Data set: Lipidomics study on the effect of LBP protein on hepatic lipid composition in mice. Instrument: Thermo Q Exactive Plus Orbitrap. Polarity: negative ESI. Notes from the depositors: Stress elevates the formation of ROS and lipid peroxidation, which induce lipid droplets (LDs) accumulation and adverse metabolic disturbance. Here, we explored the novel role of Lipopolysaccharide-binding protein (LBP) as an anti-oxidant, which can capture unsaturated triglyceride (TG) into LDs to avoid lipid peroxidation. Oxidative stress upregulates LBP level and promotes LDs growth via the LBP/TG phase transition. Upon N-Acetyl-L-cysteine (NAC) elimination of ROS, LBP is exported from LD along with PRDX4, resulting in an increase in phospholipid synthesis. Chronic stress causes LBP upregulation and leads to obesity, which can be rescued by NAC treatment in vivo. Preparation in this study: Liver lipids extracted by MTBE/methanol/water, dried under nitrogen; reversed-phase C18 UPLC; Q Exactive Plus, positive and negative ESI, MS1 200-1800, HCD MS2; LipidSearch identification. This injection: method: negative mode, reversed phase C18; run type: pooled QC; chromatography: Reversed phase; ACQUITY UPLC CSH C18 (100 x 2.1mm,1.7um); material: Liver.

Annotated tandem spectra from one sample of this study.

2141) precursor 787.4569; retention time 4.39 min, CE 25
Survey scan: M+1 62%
152.995,6 <C3H6O5P->
249.186,100 <C16H25O2->
283.240,20
301.217,5 <C20H29O2->
327.233,46 <C22H31O2->
787.453,36 <C44H68O10P- (precursor)>
Result: Fragments are those of a phosphatidylglycerol (or its isomer BMP). Mass fits PG 16:3_22:6, C44H69O10P, as [M-H]-.

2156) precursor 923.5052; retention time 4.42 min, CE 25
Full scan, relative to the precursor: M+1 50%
78.958,8
144.885,5
152.995,100 <C3H6O5P->
171.005,6 <C3H8O6P->
279.234,9
433.237,43
569.230,5
923.510,44 <C45H81O15P2- (precursor)>
Result: C45H82O15P2, [M-H]-: *OCC(O)COP(=O)(O)OCC(O)COP(=O)(O)OCC(O)CO* with * = 2 chains, 36:4 in total or an isomer (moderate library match). Only the total of carbons and double bonds is known.

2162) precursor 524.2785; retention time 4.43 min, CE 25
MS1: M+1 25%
152.995,6 <C3H6O5P->
174.955,4
196.037,10 <C5H11NO5P->
214.048,10 <C5H13NO6P->
226.810,6
229.196,6 <C17H25->
283.243,45 <C21H31->
327.233,100 <C22H31O2->
437.268,7
524.278,32 <C27H43NO7P- (precursor)>
Result: [M-H]- of LPE 22:6, C27H44NO7P (rule-based lipid annotation). Double-bond position and branching are not determined.

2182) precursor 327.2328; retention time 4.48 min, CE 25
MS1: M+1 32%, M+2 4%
75.007,4
102.948,5
146.937,15
163.148,4
174.955,10
177.164,4 <C13H21->
190.929,7
228.000,3
229.196,15 <C17H25- loss of C5H6O2>
255.233,3
281.248,43
283.243,71 <C21H31- loss of CO2>
301.218,5 <C20H29O2- loss of C2H2>
327.232,100 <C22H31O2- (precursor)>
Result: The ion is C22H31O2-. Possibly formed in the source. (p = 0.99)

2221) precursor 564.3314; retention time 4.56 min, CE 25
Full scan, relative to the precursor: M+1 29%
110.929,5
147.159,5
227.926,9
279.233,100 <C18H31O2->
350.982,6
359.955,7
504.311,51
Result: [M+HCOO]- of LPC 18:2, C26H50NO7P (rule-based lipid annotation).

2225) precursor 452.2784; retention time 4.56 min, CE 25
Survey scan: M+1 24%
112.985,7
196.037,8 <C5H11NO5P->
255.233,100 <C16H31O2->
301.217,4
452.277,39 <C21H43NO7P- (precursor)>
Result: LPE 16:0, C21H44NO7P, [M-H]-; lysophosphatidylethanolamine by its class-specific fragments.

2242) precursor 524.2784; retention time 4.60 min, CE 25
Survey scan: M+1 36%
110.114,6
110.940,6
152.995,17
163.098,5 <C7H15O4->
174.955,12
196.037,8 <C5H11NO5P->
208.116,6
214.048,10 <C5H13NO6P->
229.195,5 <C17H25->
230.154,11
283.242,49
301.233,8
327.233,100 <C22H31O2->
330.970,7
437.269,12 <C24H40NO4P-•>
456.329,6
524.277,29 <C27H43NO7P- (precursor)>
Result: Fragments are those of a lysophosphatidylethanolamine. Mass fits LPE 22:6, C27H44NO7P, as [M-H]-.

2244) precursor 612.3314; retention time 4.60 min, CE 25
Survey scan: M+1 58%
79.946,26
80.999,30 <C4HO2->
183.116,35 <C7H20O3P->
197.215,30
283.241,33
294.038,30 <C9H13NO8P->
327.233,100 <C22H31O2->
462.872,32
480.298,73
552.309,60 <C29H47NO7P- loss of C2H4O2>
Result: Level 3: LPC 22:6 | C30H50NO7P | [M+HCOO]-. The chain is known only by its carbons and double bonds.

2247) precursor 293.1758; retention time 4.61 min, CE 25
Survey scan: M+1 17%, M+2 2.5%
193.159,6 <C13H21O->
220.146,17 <C14H20O2-•>
221.154,71 <C14H21O2- loss of C3H4O2>
236.105,100 <C13H16O4-•>
249.184,5
293.178,48 <C17H25O4- (precursor)>
Result: The ion is C17H25O4-. (p = 1.00)

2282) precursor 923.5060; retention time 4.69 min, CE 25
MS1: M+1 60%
78.958,10 <O3P->
128.016,4
152.995,100 <C3H6O5P->
171.006,6 <C3H8O6P->
279.233,10 <C18H31O2->
301.219,7
433.236,49 <C21H38O7P->
489.263,6
569.226,5
923.506,50 <C45H81O15P2- (precursor)>
Result: Tentative: *OCC(O)COP(=O)(O)OCC(O)COP(=O)(O)OCC(O)CO* with * = 2 chains, 36:4 in total (C45H82O15P2, [M-H]-).

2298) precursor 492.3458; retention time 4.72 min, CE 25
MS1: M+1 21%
75.967,1
78.958,4
140.011,5 <C2H7NO4P->
196.037,15 <C5H11NO5P->
226.762,3
226.787,5
288.938,2
295.299,5
301.216,4
407.190,2
431.295,2
492.346,100 <C25H51NO6P- (precursor)>
Result: The ion is C25H51NO6P-. (p = 0.98)

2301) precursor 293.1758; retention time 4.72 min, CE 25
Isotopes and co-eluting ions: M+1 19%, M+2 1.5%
193.159,8 <C13H21O->
220.146,18 <C14H20O2-•>
221.154,71 <C14H21O2- loss of C3H4O2>
236.105,100 <C13H16O4-•>
293.178,45 <C17H25O4- (precursor)>
Result: The ion is C17H25O4-. (p = 1.00)
